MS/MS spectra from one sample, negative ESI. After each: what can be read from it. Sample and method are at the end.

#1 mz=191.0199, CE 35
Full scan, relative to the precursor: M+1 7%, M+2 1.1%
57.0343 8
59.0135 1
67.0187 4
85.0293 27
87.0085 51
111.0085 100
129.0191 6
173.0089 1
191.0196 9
Level 2: Citric acid | C6H8O7 | [M-H]- | OC(=O)C(O)(CC(=O)O)CC(=O)O. Class: Organic acids and derivatives > Carboxylic acids and derivatives. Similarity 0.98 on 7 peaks. RT = 570 s.
Fragment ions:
- 57.0343 C3H5O-
- 59.0135 C2H3O2- acetate or sugar cross-ring ion
- 67.0187 C4H3O-
- 85.0293 C4H5O2-
- 87.0085 C3H3O3-
- 111.0085 C5H3O3- loss of CH4O4
- 129.0191 C5H5O4- loss of CH2O3
- 191.0196 C6H7O7- (precursor)

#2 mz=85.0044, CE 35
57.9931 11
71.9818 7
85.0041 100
Likely formula C2H2N2O2 ([M-H]-, ion C2HN2O2-). Estimated probability 0.92. RT = 572 s.
Fragment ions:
- 57.9931 CNO2- loss of HCN
- 85.0041 C2HN2O2- (precursor)

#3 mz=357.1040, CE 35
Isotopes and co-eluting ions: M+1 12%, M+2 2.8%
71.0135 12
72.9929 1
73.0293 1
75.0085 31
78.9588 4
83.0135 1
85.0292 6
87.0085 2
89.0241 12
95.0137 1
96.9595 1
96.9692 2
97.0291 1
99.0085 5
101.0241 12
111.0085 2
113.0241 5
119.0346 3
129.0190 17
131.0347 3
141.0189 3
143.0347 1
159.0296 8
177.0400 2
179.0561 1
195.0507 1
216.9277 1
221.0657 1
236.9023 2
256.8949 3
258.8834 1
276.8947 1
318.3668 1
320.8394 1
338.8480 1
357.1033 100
Lactobionic acid, C12H22O12, [M-H]-, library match (level 2). SMILES O=C(O)C(O)C(O)C(OC1OC(CO)C(O)C(O)C1O)C(O)CO Regioisomers cannot be ruled out by MS2. Compound class: Lipids and lipid-like molecules > Fatty Acyls. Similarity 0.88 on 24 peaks. RT = 565 s.
Fragment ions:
- 71.0135 C3H3O2-
- 72.9929 C2HO3-
- 73.0293 C3H5O2-
- 75.0085 C2H3O3-
- 83.0135 C4H3O2-
- 85.0292 C4H5O2-
- 87.0085 C3H3O3-
- 89.0241 C3H5O3-
- 95.0137 C5H3O2-
- 97.0291 C5H5O2-
- 99.0085 C4H3O3-
- 101.0241 C4H5O3-
- 111.0085 C5H3O3-
- 113.0241 C5H5O3-
- 119.0346 C4H7O4-
- 129.0190 C5H5O4-
- 131.0347 C5H7O4-
- 141.0189 C6H5O4-
- 143.0347 C6H7O4-
- 159.0296 C6H7O5-
- 177.0400 C6H9O6-
- 179.0561 C6H11O6-
- 195.0507 C6H11O7-
- 221.0657 C8H13O7-
- 357.1033 C12H21O12- (precursor)

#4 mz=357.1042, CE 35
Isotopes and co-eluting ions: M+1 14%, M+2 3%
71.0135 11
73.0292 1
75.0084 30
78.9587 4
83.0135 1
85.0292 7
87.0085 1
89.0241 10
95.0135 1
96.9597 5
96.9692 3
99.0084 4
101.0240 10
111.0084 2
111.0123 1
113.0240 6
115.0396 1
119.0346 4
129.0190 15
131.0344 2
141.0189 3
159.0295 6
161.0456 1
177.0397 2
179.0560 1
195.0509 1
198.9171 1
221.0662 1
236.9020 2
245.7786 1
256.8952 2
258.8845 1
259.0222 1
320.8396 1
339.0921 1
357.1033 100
Lactobionic acid, C12H22O12, [M-H]-, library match (level 2). SMILES O=C(O)C(O)C(O)C(OC1OC(CO)C(O)C(O)C1O)C(O)CO Isomers are not excluded. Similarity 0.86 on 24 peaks. RT = 561 s.
Fragment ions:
- 71.0135 C3H3O2-
- 73.0292 C3H5O2-
- 75.0084 C2H3O3-
- 83.0135 C4H3O2-
- 85.0292 C4H5O2-
- 87.0085 C3H3O3-
- 89.0241 C3H5O3-
- 95.0135 C5H3O2-
- 99.0084 C4H3O3-
- 101.0240 C4H5O3-
- 111.0084 C5H3O3-
- 113.0240 C5H5O3-
- 115.0396 C5H7O3-
- 119.0346 C4H7O4-
- 129.0190 C5H5O4-
- 131.0344 C5H7O4-
- 141.0189 C6H5O4-
- 159.0295 C6H7O5-
- 161.0456 C6H9O5-
- 177.0397 C6H9O6-
- 179.0560 C6H11O6-
- 195.0509 C6H11O7-
- 221.0662 C8H13O7-
- 339.0921 C12H19O11- loss of H2O
- 357.1033 C12H21O12- (precursor)

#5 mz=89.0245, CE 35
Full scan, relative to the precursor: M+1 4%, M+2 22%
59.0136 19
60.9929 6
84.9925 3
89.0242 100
Likely formula C3H6O3 ([M-H]-, ion C3H5O3-). Estimated probability 0.92. RT = 565 s.
Fragment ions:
- 59.0136 C2H3O2- loss of CH2O
- 60.9929 CHO3- loss of C2H4
- 89.0242 C3H5O3- (precursor)
Possible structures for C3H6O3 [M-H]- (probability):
- 28% oxetane-2,2-diol, OC1(O)CCO1
- 9% 3-(hydroxymethyl)oxiran-2-ol, OCC1OC1O
- 9% 3-hydroxypropionic acid, O=C(O)CCO
- 6% Methoxyacetic acid, COCC(=O)O
- 48% other

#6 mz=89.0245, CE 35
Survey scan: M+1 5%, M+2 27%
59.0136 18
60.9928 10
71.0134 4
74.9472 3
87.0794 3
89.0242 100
The ion is C3H5O3-. Class: Organooxygen compounds. Estimated probability 1.00. RT = 556 s.
Fragment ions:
- 59.0136 C2H3O2- loss of CH2O
- 60.9928 CHO3- loss of C2H4
- 71.0134 C3H3O2- loss of H2O
- 89.0242 C3H5O3- (precursor)

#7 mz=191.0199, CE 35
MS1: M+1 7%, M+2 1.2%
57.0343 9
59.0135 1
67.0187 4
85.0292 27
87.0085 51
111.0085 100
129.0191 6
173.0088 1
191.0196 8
Putatively Citric acid (C6H8O7, [M-H]-): O=C(O)CC(O)(CC(=O)O)C(=O)O. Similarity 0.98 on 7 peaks. RT = 565 s.
Fragment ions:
- 57.0343 C3H5O-
- 59.0135 C2H3O2- acetate or sugar cross-ring ion
- 67.0187 C4H3O-
- 85.0292 C4H5O2-
- 87.0085 C3H3O3-
- 111.0085 C5H3O3- loss of CH4O4
- 129.0191 C5H5O4- loss of CH2O3
- 191.0196 C6H7O7- (precursor)

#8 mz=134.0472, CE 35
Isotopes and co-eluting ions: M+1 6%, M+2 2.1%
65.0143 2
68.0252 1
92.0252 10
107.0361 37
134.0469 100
Adenine, Nc1nc[nH]c2ncnc1-2; C5H5N5, [M-H]-. No standard was run. Estimated probability 0.95. RT = 569 s.
Fragment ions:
- 65.0143 C3HN2- loss of C2H3N3
- 92.0252 C4H2N3- loss of CH2N2
- 107.0361 C4H3N4- loss of HCN
- 134.0469 C5H4N5- (precursor)
Possible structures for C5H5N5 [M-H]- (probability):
- 95% Adenine, Nc1nc[nH]c2ncnc1-2
- 5% other

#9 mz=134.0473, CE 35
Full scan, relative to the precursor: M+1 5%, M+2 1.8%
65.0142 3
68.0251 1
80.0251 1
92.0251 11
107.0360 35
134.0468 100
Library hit: Adenine; C5H5N5; [M-H]-; Nc1ncnc2[nH]cnc12. Compound class: Organoheterocyclic compounds > Imidazopyrimidines. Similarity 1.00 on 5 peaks. RT = 560 s.
Fragment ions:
- 65.0142 C3HN2- loss of C2H3N3
- 80.0251 C3H2N3- loss of C2H2N2
- 92.0251 C4H2N3- loss of CH2N2
- 107.0360 C4H3N4- loss of HCN
- 134.0468 C5H4N5- (precursor)

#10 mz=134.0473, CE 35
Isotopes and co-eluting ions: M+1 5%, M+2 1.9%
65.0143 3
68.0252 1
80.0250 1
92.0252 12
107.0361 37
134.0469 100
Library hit: Adenine; C5H5N5; [M-H]-; Nc1ncnc2[nH]cnc12. Class: Organoheterocyclic compounds > Imidazopyrimidines. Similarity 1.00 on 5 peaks. RT = 564 s.
Fragment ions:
- 65.0143 C3HN2- loss of C2H3N3
- 80.0250 C3H2N3- loss of C2H2N2
- 92.0252 C4H2N3- loss of CH2N2
- 107.0361 C4H3N4- loss of HCN
- 134.0469 C5H4N5- (precursor)

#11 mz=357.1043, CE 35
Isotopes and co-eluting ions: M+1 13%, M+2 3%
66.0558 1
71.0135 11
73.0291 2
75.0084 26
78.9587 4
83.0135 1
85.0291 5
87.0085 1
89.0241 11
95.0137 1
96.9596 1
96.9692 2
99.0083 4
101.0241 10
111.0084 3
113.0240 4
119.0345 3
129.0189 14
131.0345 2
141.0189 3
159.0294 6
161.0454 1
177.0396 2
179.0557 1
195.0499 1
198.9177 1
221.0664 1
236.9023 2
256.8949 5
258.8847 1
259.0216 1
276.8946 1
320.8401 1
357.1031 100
Lactobionic acid, C12H22O12, [M-H]-, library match (level 2). SMILES O=C(O)C(O)C(O)C(OC1OC(CO)C(O)C(O)C1O)C(O)CO No standard was run, so an isomer is possible. Belongs to Fatty Acyls. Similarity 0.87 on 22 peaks. RT = 569 s.
Fragment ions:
- 71.0135 C3H3O2-
- 73.0291 C3H5O2-
- 75.0084 C2H3O3-
- 83.0135 C4H3O2-
- 85.0291 C4H5O2-
- 87.0085 C3H3O3-
- 89.0241 C3H5O3-
- 95.0137 C5H3O2-
- 99.0083 C4H3O3-
- 101.0241 C4H5O3-
- 111.0084 C5H3O3-
- 113.0240 C5H5O3-
- 119.0345 C4H7O4-
- 129.0189 C5H5O4-
- 131.0345 C5H7O4-
- 141.0189 C6H5O4-
- 159.0294 C6H7O5-
- 161.0454 C6H9O5-
- 177.0396 C6H9O6-
- 179.0557 C6H11O6-
- 195.0499 C6H11O7-
- 221.0664 C8H13O7-
- 357.1031 C12H21O12- (precursor)

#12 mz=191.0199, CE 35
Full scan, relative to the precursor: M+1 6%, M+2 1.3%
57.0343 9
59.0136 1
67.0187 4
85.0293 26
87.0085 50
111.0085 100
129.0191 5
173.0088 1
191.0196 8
C6H8O7, seen as [M-H]-. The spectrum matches Citric acid, O=C(O)CC(O)(CC(=O)O)C(=O)O (MSI level 2). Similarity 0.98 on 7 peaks. RT = 559 s.
Fragment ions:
- 57.0343 C3H5O-
- 59.0136 C2H3O2- acetate or sugar cross-ring ion
- 67.0187 C4H3O-
- 85.0293 C4H5O2-
- 87.0085 C3H3O3-
- 111.0085 C5H3O3- loss of CH4O4
- 129.0191 C5H5O4- loss of CH2O3
- 191.0196 C6H7O7- (precursor)

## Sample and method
Sample origin: Homo sapiens
Instrument: Thermo Orbitrap Fusion Lumos Tribrid
Material: pre-infusion CD19 CAR-T cells
Clinical group: leukemia
Method: HILIC negative mode
This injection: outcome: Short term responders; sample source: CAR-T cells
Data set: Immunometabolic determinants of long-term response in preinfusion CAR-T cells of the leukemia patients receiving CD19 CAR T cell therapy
